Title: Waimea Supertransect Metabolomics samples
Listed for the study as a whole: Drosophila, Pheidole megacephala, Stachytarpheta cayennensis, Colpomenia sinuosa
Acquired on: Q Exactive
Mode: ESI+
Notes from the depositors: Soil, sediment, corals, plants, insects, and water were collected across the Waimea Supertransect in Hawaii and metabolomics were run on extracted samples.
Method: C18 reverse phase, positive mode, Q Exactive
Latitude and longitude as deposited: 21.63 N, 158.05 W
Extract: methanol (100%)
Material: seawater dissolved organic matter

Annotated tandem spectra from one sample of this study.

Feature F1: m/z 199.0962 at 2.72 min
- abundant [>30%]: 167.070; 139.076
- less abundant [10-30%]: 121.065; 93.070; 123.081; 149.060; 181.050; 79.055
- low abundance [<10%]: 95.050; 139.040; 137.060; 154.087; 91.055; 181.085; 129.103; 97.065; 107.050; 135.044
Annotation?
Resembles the [M+H]+ spectrum of Methyl caffeate (COC(=O)C=Cc1ccc(O)c(O)c1, m/z 195.0652); the precursor differs by +H4. That gives C10H14O4 ([M+H]+). The link is tentative.
Peaks: 167.070 = C9H11O3+ (loss of CH4O); 149.060 = C9H9O2+ (loss of CH6O2); 139.076 = C8H11O2+ (loss of C2H4O2); 135.044 = C8H7O2+ (loss of C2H8O2); 121.065 = C8H9O+ (loss of C2H6O3); 107.050 = C7H7O+ (loss of C3H8O3); 93.070 = C7H9+; 91.055 = C7H7+; 79.055 = C6H7+

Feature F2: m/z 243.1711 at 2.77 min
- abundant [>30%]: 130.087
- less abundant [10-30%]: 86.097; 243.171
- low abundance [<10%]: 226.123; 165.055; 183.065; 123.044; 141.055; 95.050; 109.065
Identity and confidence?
Likely formula C12H22N2O3 ([M+H]+, ion C12H23N2O3+). Class: Carboxylic acids and derivatives. Estimated probability 0.95.
Peaks: 243.171 = C12H23N2O3+ (precursor); 130.087 = C6H12NO2+; 123.044 = C7H7O2+; 86.097 = C5H12N+

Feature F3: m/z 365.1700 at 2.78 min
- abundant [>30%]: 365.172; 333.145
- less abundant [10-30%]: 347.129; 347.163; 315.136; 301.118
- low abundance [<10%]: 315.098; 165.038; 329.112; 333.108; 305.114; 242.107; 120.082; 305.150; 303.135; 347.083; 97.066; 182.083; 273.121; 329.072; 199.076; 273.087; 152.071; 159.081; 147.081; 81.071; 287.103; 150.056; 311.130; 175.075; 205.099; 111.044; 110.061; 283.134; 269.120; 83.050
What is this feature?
Ion formula C18H25N2O6+; adduct and structure open. Estimated probability 0.91.
Peaks: 365.172 = C18H25N2O6+ (precursor); 347.163 = C18H23N2O5+ (loss of H2O); 333.145 = C17H21N2O5+ (loss of CH4O); 315.136 = C17H19N2O4+ (loss of CH6O2); 305.150 = C16H21N2O4+ (loss of C2H4O2); 305.114 = C15H17N2O5+ (loss of C3H8O); 303.135 = C16H19N2O4+ (loss of C2H6O2); 287.103 = C15H15N2O4+ (loss of C3H10O2); 199.076 = C13H11O2+; 182.083 = C9H12NO3+; 175.075 = C11H11O2+; 159.081 = C11H11O+; 152.071 = C8H10NO2+; 150.056 = C8H8NO2+; 147.081 = C10H11O+; 120.082 = C8H10N+; 111.044 = C6H7O2+; 110.061 = C6H8NO+; 97.066 = C6H9O+; 81.071 = C6H9+

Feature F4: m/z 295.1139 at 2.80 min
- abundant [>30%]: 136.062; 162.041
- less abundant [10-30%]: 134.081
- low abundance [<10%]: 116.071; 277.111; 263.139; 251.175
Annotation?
Likely formula C11H14N6O4 ([M+H]+, ion C11H15N6O4+). Estimated probability 0.96.
Chance of each structure for C11H14N6O4 [M+H]+: COC(=O)C(NC(=O)Nc1ncnc2nc[nH]c12)C(C)O (in silico) (21%); not listed (79%)
Peaks: 162.041 = C6H4N5O+; 136.062 = C5H6N5+; 134.081 = C5H12NO3+; 116.071 = C5H10NO2+

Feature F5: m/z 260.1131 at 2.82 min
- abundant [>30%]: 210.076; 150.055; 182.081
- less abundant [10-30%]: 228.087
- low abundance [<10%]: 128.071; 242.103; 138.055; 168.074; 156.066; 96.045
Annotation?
Ion formula C11H18NO6+; adduct and structure open. Class: Carboxylic acids and derivatives. Estimated probability 0.99.
Peaks: 242.103 = C11H16NO5+ (loss of H2O); 228.087 = C10H14NO5+ (loss of CH4O); 210.076 = C10H12NO4+ (loss of CH6O2); 182.081 = C9H12NO3+ (loss of C2H6O3); 150.055 = C8H8NO2+; 138.055 = C7H8NO2+; 128.071 = C6H10NO2+
